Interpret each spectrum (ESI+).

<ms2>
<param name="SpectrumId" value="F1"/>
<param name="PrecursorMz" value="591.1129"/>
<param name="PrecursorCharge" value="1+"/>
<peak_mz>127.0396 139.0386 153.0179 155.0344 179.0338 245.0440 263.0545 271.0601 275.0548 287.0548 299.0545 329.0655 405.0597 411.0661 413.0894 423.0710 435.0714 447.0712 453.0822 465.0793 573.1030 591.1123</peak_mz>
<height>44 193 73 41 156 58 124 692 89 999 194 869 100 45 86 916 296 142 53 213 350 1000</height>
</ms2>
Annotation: The ion is C30H23O13+. Class: Flavonoids. Retention 1.9 min.
Peak formulas, by exact mass: 127.0396 = C6H7O3+; 139.0386 = C7H7O3+; 153.0179 = C7H5O4+; 155.0344 = C7H7O4+; 179.0338 = C9H7O4+; 245.0440 = C13H9O5+; 263.0545 = C13H11O6+; 271.0601 = C15H11O5+; 275.0548 = C14H11O6+; 287.0548 = C15H11O6+; 299.0545 = C16H11O6+; 329.0655 = C17H13O7+; 405.0597 = C22H13O8+; 423.0710 = C22H15O9+; 435.0714 = C23H15O9+; 447.0712 = C24H15O9+; 453.0822 = C23H17O10+; 573.1030 = C30H21O12+; 591.1123 = C30H23O13+ precursor

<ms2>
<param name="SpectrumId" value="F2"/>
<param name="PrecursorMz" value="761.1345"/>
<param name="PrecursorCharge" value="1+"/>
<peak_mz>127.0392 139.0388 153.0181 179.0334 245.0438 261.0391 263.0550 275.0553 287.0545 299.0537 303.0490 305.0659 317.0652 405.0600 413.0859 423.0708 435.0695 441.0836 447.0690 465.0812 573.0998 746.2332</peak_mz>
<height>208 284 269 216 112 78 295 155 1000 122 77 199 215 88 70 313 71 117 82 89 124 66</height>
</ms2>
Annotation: C37H29O18+; most likely C37H28O18 as [M+H]+. No structure assigned. Retention 1.9 min.
Peak formulas, by exact mass: 127.0392 = C6H7O3+; 139.0388 = C7H7O3+; 153.0181 = C7H5O4+; 179.0334 = C9H7O4+; 245.0438 = C13H9O5+; 261.0391 = C13H9O6+; 263.0550 = C13H11O6+; 275.0553 = C14H11O6+; 287.0545 = C15H11O6+; 299.0537 = C16H11O6+; 303.0490 = C15H11O7+; 305.0659 = C15H13O7+; 317.0652 = C16H13O7+; 405.0600 = C22H13O8+; 413.0859 = C21H17O9+; 423.0708 = C22H15O9+; 435.0695 = C23H15O9+; 441.0836 = C22H17O10+; 465.0812 = C24H17O10+

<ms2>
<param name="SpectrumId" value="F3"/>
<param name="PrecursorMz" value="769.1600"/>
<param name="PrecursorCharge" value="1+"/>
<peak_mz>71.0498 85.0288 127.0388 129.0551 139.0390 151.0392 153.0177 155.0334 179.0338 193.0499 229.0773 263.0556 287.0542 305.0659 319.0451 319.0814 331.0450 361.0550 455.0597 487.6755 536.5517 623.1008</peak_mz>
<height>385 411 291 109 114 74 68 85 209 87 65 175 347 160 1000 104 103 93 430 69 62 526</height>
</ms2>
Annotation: C36H33O19+; most likely C36H32O19 as [M+H]+. No structure assigned. Class: Flavonoids. Retention 1.9 min.
Peak formulas, by exact mass: 71.0498 = C4H7O+; 85.0288 = C4H5O2+; 127.0388 = C6H7O3+; 129.0551 = C6H9O3+; 139.0390 = C7H7O3+; 151.0392 = C8H7O3+; 153.0177 = C7H5O4+; 155.0334 = C7H7O4+; 179.0338 = C9H7O4+; 193.0499 = C10H9O4+; 263.0556 = C13H11O6+; 287.0542 = C15H11O6+; 305.0659 = C15H13O7+; 319.0451 = C15H11O8+; 319.0814 = C16H15O7+; 331.0450 = C16H11O8+; 361.0550 = C17H13O9+; 455.0597 = C22H15O11+; 623.1008 = C30H23O15+

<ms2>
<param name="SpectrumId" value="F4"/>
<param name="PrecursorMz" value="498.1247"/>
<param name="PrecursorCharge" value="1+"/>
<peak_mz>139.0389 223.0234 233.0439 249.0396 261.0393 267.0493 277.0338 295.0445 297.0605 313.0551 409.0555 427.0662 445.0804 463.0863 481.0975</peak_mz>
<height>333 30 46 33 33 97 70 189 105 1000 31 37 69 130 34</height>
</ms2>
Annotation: C21H24NO13+; most likely C21H20O13 as [M+NH4]+. No structure assigned. Class: Flavonoids. Retention 2.3 min.
Candidates for C21H20O13 [M+NH4]+, with the chance of each: O=C1OC(C(O)CO)C2(O)Oc3cc(O)c4c(c3C12O)OC(c1cc(O)c(O)c(O)c1)C(O)C4 (49%); O=C1OC(C(O)COc2c(O)cc(O)c3c2OC(c2cc(O)c(O)c(O)c2)C(O)C3)C(O)=C1O (9%); none of these (42%)
Peak formulas, by exact mass: 139.0389 = C7H7O3+; 233.0439 = C12H9O5+; 267.0493 = C12H11O7+; 277.0338 = C13H9O7+; 295.0445 = C13H11O8+; 297.0605 = C13H13O8+; 313.0551 = C13H13O9+; 463.0863 = C21H19O12+

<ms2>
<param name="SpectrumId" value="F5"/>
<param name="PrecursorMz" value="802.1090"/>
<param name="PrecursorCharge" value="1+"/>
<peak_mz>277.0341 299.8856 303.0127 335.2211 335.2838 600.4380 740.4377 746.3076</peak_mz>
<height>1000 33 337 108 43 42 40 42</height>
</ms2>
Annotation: C34H28NO22+; most likely C34H24O22 as [M+NH4]+. No structure assigned. Retention 3.1 min.
Candidates for C34H24O22 [M+NH4]+, with the chance of each: Pedunculagin, O=C1OCC2OC(O)C3OC(=O)c4cc(O)c(O)c(O)c4-c4c(cc(O)c(O)c4O)C(=O)OC3C2OC(=O)c2cc(O)c(O)c(O)c2-c2c1cc(O)c(O)c2O (47%); none of these (53%)
Peak formulas, by exact mass: 277.0341 = C13H9O7+

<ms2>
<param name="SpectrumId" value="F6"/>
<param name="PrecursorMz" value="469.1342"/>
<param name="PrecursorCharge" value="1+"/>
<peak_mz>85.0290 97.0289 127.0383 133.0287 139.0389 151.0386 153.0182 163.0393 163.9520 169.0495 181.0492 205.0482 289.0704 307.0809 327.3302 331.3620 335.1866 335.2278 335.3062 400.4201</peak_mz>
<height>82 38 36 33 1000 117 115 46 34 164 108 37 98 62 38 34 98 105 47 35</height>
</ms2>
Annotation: C21H25O12+; most likely C21H24O12 as [M+H]+. No structure assigned. Class: Flavonoids. Retention 3.3 min.
Peak formulas, by exact mass: 85.0290 = C4H5O2+; 139.0389 = C7H7O3+; 151.0386 = C8H7O3+; 153.0182 = C7H5O4+; 163.0393 = C9H7O3+; 169.0495 = C8H9O4+; 181.0492 = C9H9O4+; 289.0704 = C15H13O6+; 307.0809 = C15H15O7+

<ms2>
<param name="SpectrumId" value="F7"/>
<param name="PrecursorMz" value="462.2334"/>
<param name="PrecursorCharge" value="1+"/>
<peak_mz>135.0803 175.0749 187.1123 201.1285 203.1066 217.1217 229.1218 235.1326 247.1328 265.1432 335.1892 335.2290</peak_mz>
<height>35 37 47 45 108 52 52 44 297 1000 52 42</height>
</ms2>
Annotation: C21H36NO10+; most likely C21H32O10 as [M+NH4]+. No structure assigned. Retention 3.4 min.
Candidates for C21H32O10 [M+NH4]+, with the chance of each: dihydrophaseic acid 4-O-glucoside, CC(C=CC1(O)C2(C)COC1(C)CC(OC1OC(CO)C(O)C(O)C1O)C2)=CC(=O)O (13%); CC1C2(OC3OC(CO)C(O)C(O)C3O)CC34CC(=O)OC3(CC(O)C4C)C1(C)CO2 (5%); none of these (82%)
Peak formulas, by exact mass: 187.1123 = C13H15O+; 201.1285 = C14H17O+; 203.1066 = C13H15O2+; 217.1217 = C14H17O2+; 229.1218 = C15H17O2+; 235.1326 = C14H19O3+; 247.1328 = C15H19O3+; 265.1432 = C15H21O4+

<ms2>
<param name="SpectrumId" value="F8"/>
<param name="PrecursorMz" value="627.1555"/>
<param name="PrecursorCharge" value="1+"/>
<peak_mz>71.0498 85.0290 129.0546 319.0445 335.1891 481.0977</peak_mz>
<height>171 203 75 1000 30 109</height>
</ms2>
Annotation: C27H31O17+; most likely C27H30O17 as [M+H]+. No structure assigned. Class: Flavonoids. Retention 3.4 min.
Peak formulas, by exact mass: 71.0498 = C4H7O+; 85.0290 = C4H5O2+; 129.0546 = C6H9O3+; 319.0445 = C15H11O8+; 481.0977 = C21H21O13+

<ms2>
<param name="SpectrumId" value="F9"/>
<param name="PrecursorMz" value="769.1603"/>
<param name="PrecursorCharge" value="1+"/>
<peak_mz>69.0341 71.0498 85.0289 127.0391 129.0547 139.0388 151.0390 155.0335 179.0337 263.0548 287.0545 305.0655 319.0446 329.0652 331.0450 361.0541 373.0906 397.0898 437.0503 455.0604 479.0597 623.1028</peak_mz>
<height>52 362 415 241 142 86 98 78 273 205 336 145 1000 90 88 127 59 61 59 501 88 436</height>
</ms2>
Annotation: C36H33O19+; most likely C36H32O19 as [M+H]+. No structure assigned. Class: Flavonoids. Retention 3.4 min.
Peak formulas, by exact mass: 69.0341 = C4H5O+; 71.0498 = C4H7O+; 85.0289 = C4H5O2+; 127.0391 = C6H7O3+; 129.0547 = C6H9O3+; 139.0388 = C7H7O3+; 151.0390 = C8H7O3+; 155.0335 = C7H7O4+; 179.0337 = C9H7O4+; 263.0548 = C13H11O6+; 287.0545 = C15H11O6+; 305.0655 = C15H13O7+; 319.0446 = C15H11O8+; 329.0652 = C17H13O7+; 331.0450 = C16H11O8+; 361.0541 = C17H13O9+; 373.0906 = C19H17O8+; 437.0503 = C22H13O10+; 455.0604 = C22H15O11+; 479.0597 = C24H15O11+; 623.1028 = C30H23O15+

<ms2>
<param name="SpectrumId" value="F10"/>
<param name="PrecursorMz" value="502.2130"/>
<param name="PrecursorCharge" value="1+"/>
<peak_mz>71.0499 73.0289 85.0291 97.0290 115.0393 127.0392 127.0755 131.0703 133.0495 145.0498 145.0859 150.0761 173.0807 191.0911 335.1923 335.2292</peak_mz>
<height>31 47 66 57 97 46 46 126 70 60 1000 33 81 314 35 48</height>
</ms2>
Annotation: C19H36NO14+; most likely C19H32O14 as [M+NH4]+. No structure assigned. Retention 3.7 min.
Peak formulas, by exact mass: 73.0289 = C3H5O2+; 85.0291 = C4H5O2+; 97.0290 = C5H5O2+; 115.0393 = C5H7O3+; 127.0392 = C6H7O3+; 127.0755 = C7H11O2+; 131.0703 = C6H11O3+; 133.0495 = C5H9O4+; 145.0498 = C6H9O4+; 145.0859 = C7H13O3+; 173.0807 = C8H13O4+; 191.0911 = C8H15O5+

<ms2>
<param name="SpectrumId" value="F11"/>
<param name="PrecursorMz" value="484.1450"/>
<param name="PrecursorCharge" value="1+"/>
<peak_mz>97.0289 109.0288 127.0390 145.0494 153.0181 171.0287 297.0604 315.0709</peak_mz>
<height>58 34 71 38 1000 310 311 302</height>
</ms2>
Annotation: C21H26NO12+; most likely C21H22O12 as [M+NH4]+. No structure assigned. Retention 3.9 min.
Peak formulas, by exact mass: 97.0289 = C5H5O2+; 127.0390 = C6H7O3+; 153.0181 = C7H5O4+; 171.0287 = C7H7O5+; 297.0604 = C13H13O8+; 315.0709 = C13H15O9+

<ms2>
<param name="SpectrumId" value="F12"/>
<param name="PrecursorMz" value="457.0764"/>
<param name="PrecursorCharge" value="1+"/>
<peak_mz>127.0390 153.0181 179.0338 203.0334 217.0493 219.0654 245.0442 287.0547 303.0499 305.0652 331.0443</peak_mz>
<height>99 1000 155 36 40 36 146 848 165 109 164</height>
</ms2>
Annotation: The ion is C22H17O11+. Retention 3.9 min.
Peak formulas, by exact mass: 127.0390 = C6H7O3+; 153.0181 = C7H5O4+; 179.0338 = C9H7O4+; 245.0442 = C13H9O5+; 287.0547 = C15H11O6+; 303.0499 = C15H11O7+; 305.0652 = C15H13O7+; 331.0443 = C16H11O8+

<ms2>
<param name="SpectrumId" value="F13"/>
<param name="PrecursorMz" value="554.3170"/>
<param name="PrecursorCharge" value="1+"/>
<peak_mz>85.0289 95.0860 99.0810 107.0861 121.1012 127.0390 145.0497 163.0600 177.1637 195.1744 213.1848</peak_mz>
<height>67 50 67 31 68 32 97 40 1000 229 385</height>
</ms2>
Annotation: C25H48NO12+; most likely C25H44O12 as [M+NH4]+. No structure assigned. Retention 3.9 min.
Peak formulas, by exact mass: 85.0289 = C4H5O2+; 95.0860 = C7H11+; 99.0810 = C6H11O+; 121.1012 = C9H13+; 145.0497 = C6H9O4+; 163.0600 = C6H11O5+; 177.1637 = C13H21+; 195.1744 = C13H23O+; 213.1848 = C13H25O2+

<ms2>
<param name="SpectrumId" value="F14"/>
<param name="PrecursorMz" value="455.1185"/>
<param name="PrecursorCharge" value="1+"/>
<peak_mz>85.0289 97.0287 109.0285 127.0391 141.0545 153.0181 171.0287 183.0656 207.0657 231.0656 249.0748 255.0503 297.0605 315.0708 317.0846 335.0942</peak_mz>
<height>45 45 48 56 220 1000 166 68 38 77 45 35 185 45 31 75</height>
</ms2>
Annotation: C20H23O12+; most likely C20H22O12 as [M+H]+. No structure assigned. Retention 4.0 min.
Candidates for C20H22O12 [M+H]+, with the chance of each: COc1cc(O)cc(OC2OC(COC(=O)c3cc(O)c(O)c(O)c3)C(O)C(O)C2O)c1 (44%); COc1cc(OC2OC(COC(=O)c3cc(O)c(O)c(O)c3)C(O)C(O)C2O)ccc1O (4%); none of these (52%)
Peak formulas, by exact mass: 85.0289 = C4H5O2+; 97.0287 = C5H5O2+; 109.0285 = C6H5O2+; 127.0391 = C6H7O3+; 141.0545 = C7H9O3+; 153.0181 = C7H5O4+; 171.0287 = C7H7O5+; 183.0656 = C9H11O4+; 231.0656 = C13H11O4+; 249.0748 = C13H13O5+; 297.0605 = C13H13O8+; 315.0708 = C13H15O9+

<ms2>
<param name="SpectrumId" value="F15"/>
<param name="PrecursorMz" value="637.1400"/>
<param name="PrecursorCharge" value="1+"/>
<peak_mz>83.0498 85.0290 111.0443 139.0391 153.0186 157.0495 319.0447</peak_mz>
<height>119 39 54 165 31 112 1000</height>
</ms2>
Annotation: The ion is C28H29O17+. Retention 4.1 min.
Peak formulas, by exact mass: 83.0498 = C5H7O+; 111.0443 = C6H7O2+; 139.0391 = C7H7O3+; 157.0495 = C7H9O4+; 319.0447 = C15H11O8+

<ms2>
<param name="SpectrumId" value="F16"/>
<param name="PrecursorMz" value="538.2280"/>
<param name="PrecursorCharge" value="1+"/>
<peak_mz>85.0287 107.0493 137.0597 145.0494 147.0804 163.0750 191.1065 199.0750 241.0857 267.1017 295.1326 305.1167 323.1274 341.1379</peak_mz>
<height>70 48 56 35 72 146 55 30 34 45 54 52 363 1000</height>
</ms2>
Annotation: C26H36NO11+; most likely C26H32O11 as [M+NH4]+. No structure assigned. Retention 4.1 min.
Candidates for C26H32O11 [M+NH4]+, with the chance of each: COc1cc2ccc1Oc1cc(ccc1OC1OC(CO)C(O)C(O)C1O)C(O)CC(=O)C(O)CCC2 (in silico) (13%); COc1cc2ccc1Oc1cc(ccc1OC1OC(CO)C(O)C(O)C1O)C(O)C(O)C(=O)CCCC2 (in silico) (5%); none of these (82%)
Peak formulas, by exact mass: 85.0287 = C4H5O2+; 107.0493 = C7H7O+; 137.0597 = C8H9O2+; 147.0804 = C10H11O+; 163.0750 = C10H11O2+; 191.1065 = C12H15O2+; 267.1017 = C17H15O3+; 295.1326 = C19H19O3+; 341.1379 = C20H21O5+

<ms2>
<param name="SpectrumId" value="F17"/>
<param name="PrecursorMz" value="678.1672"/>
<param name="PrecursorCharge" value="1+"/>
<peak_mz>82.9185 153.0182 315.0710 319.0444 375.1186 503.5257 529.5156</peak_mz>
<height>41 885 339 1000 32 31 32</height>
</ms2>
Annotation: The ion is C30H32NO17+. Another ion of the same compound would help confirm this. Retention 4.1 min.
Peak formulas, by exact mass: 153.0182 = C7H5O4+; 315.0710 = C13H15O9+; 319.0444 = C15H11O8+

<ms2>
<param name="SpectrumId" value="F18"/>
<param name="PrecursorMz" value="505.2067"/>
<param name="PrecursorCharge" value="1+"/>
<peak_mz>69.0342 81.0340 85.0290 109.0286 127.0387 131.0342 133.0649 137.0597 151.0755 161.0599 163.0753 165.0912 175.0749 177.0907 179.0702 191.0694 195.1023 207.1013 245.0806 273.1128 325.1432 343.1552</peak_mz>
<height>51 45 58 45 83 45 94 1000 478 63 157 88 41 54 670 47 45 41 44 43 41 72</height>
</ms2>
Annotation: The ion is C26H33O10+. Retention 4.1 min.
Peak formulas, by exact mass: 69.0342 = C4H5O+; 81.0340 = C5H5O+; 85.0290 = C4H5O2+; 109.0286 = C6H5O2+; 127.0387 = C6H7O3+; 131.0342 = C5H7O4+; 133.0649 = C9H9O+; 137.0597 = C8H9O2+; 151.0755 = C9H11O2+; 161.0599 = C10H9O2+; 163.0753 = C10H11O2+; 165.0912 = C10H13O2+; 175.0749 = C11H11O2+; 177.0907 = C11H13O2+; 179.0702 = C10H11O3+; 191.0694 = C11H11O3+; 195.1023 = C11H15O3+; 207.1013 = C12H15O3+; 245.0806 = C14H13O4+; 273.1128 = C16H17O4+; 325.1432 = C20H21O4+; 343.1552 = C20H23O5+

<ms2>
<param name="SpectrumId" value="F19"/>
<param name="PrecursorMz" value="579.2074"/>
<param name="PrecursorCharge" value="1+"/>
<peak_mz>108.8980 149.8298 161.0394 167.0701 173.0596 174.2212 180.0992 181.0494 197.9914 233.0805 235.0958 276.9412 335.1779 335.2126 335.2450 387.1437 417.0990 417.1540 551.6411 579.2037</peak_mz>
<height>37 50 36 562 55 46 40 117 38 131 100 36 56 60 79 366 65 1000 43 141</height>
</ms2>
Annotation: The ion is C28H35O13+. Class: Lignan glycosides. Retention 4.2 min.
Candidates for C28H36O14 [M+H-H2O]+, with the chance of each: COc1cc(C2OCC3(OC4OC(CO)C(O)C(O)C4O)C(c4cc(OC)c(O)c(OC)c4)OCC23)cc(OC)c1O (15%); none of these (85%)
Peak formulas, by exact mass: 167.0701 = C9H11O3+; 173.0596 = C11H9O2+; 181.0494 = C9H9O4+; 233.0805 = C13H13O4+; 235.0958 = C13H15O4+; 387.1437 = C21H23O7+; 417.1540 = C22H25O8+; 579.2037 = C28H35O13+ precursor

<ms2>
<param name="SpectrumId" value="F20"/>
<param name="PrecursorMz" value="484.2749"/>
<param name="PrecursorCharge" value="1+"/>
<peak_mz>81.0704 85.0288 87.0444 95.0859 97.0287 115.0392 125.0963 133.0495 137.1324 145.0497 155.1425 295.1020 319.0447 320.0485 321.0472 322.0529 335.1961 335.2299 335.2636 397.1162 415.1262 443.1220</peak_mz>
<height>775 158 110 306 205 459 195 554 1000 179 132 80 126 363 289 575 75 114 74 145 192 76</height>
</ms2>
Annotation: C21H42NO11+; most likely C21H38O11 as [M+NH4]+. No structure assigned. Retention 4.2 min.
Peak formulas, by exact mass: 81.0704 = C6H9+; 85.0288 = C4H5O2+; 87.0444 = C4H7O2+; 95.0859 = C7H11+; 97.0287 = C5H5O2+; 115.0392 = C5H7O3+; 125.0963 = C8H13O+; 133.0495 = C5H9O4+; 137.1324 = C10H17+; 145.0497 = C6H9O4+; 155.1425 = C10H19O+; 295.1020 = C11H19O9+

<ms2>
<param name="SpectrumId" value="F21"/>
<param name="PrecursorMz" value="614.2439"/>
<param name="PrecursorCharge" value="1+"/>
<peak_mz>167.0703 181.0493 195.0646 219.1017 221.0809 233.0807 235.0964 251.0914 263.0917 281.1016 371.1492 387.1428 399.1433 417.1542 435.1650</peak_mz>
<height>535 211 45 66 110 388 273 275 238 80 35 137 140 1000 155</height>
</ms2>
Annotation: C28H40NO14+; most likely C28H36O14 as [M+NH4]+. No structure assigned. Class: Lignan glycosides. Retention 4.3 min.
Candidates for C28H36O14 [M+NH4]+, with the chance of each: COc1cc(C2OCC(C(=O)c3c(OC)cc(OC4OC(CO)C(O)C(O)C4O)cc3OC)C2CO)cc(OC)c1O (6%); COc1cc(C2OC(C(=O)c3cc(OC)c(OC4OC(CO)C(O)C(O)C4O)c(OC)c3)CC2CO)cc(OC)c1O (6%); COc1cc(C2OCC3(OC4OC(CO)C(O)C(O)C4O)C(c4cc(OC)c(O)c(OC)c4)OCC23)cc(OC)c1O (5%); none of these (83%)
Peak formulas, by exact mass: 167.0703 = C9H11O3+; 181.0493 = C9H9O4+; 195.0646 = C10H11O4+; 219.1017 = C13H15O3+; 221.0809 = C12H13O4+; 233.0807 = C13H13O4+; 235.0964 = C13H15O4+; 251.0914 = C13H15O5+; 263.0917 = C14H15O5+; 281.1016 = C14H17O6+; 387.1428 = C21H23O7+; 417.1542 = C22H25O8+; 435.1650 = C22H27O9+

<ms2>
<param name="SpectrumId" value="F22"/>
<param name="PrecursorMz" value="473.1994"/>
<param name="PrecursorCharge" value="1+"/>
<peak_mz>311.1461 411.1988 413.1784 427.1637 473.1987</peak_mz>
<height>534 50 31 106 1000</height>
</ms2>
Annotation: C20H34NaO11+; most likely C20H34O11 as [M+Na]+. No structure assigned. Retention 4.3 min.
Candidates for C20H34O11 [M+Na]+, with the chance of each: CC(CC=CCC(C)C(CC(=O)O)OC1OC(CO)C(O)C(O)C1O)C(O)CC(=O)O (24%); none of these (76%)
Peak formulas, by exact mass: 311.1461 = C14H24NaO6+; 411.1988 = C19H32NaO8+; 413.1784 = C18H30NaO9+; 473.1987 = C20H34NaO11+ precursor

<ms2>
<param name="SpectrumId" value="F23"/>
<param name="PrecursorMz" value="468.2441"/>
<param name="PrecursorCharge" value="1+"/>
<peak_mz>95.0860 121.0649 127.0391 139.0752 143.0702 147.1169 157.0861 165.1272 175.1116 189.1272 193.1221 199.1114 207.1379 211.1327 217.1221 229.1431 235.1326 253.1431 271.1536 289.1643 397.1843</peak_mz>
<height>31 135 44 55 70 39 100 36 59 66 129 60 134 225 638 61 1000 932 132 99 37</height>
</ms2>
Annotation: C20H38NO11+; most likely C20H34O11 as [M+NH4]+. No structure assigned. Retention 4.3 min.
Peak formulas, by exact mass: 121.0649 = C8H9O+; 127.0391 = C6H7O3+; 139.0752 = C8H11O2+; 143.0702 = C7H11O3+; 157.0861 = C8H13O3+; 175.1116 = C12H15O+; 189.1272 = C13H17O+; 193.1221 = C12H17O2+; 199.1114 = C14H15O+; 207.1379 = C13H19O2+; 211.1327 = C12H19O3+; 217.1221 = C14H17O2+; 229.1431 = C12H21O4+; 235.1326 = C14H19O3+; 253.1431 = C14H21O4+; 271.1536 = C14H23O5+; 289.1643 = C14H25O6+

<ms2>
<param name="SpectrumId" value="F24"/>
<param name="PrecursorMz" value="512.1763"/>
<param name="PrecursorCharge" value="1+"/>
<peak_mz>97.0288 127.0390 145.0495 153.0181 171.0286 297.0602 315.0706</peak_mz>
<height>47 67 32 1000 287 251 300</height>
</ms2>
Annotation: C23H30NO12+; most likely C23H26O12 as [M+NH4]+. No structure assigned. Class: Organooxygen compounds. Retention 4.4 min.
Candidates for C23H26O12 [M+NH4]+, with the chance of each: pimentol, C=CCc1cc(OC)c(O)c(OC2OC(COC(=O)c3cc(O)c(O)c(O)c3)C(O)C(O)C2O)c1 (12%); COC(=O)CCc1ccc(OC2OC(COC(=O)c3cc(O)c(O)c(O)c3)C(O)C(O)C2O)cc1 (5%); none of these (83%)
Peak formulas, by exact mass: 97.0288 = C5H5O2+; 127.0390 = C6H7O3+; 153.0181 = C7H5O4+; 171.0286 = C7H7O5+; 297.0602 = C13H13O8+; 315.0706 = C13H15O9+

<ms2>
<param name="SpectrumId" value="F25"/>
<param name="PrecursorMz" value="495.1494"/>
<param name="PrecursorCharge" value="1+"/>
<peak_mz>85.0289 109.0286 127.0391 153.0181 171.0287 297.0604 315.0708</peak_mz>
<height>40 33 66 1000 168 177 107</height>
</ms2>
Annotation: The ion is C23H27O12+. Class: Organooxygen compounds. Retention 4.4 min.
Peak formulas, by exact mass: 85.0289 = C4H5O2+; 127.0391 = C6H7O3+; 153.0181 = C7H5O4+; 171.0287 = C7H7O5+; 297.0604 = C13H13O8+; 315.0708 = C13H15O9+

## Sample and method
Organism or sample type: Morella pensylvanica
Instrument: Orbitrap Fusion
Material: leaf
Setting: botanical garden, adult live plants
Study: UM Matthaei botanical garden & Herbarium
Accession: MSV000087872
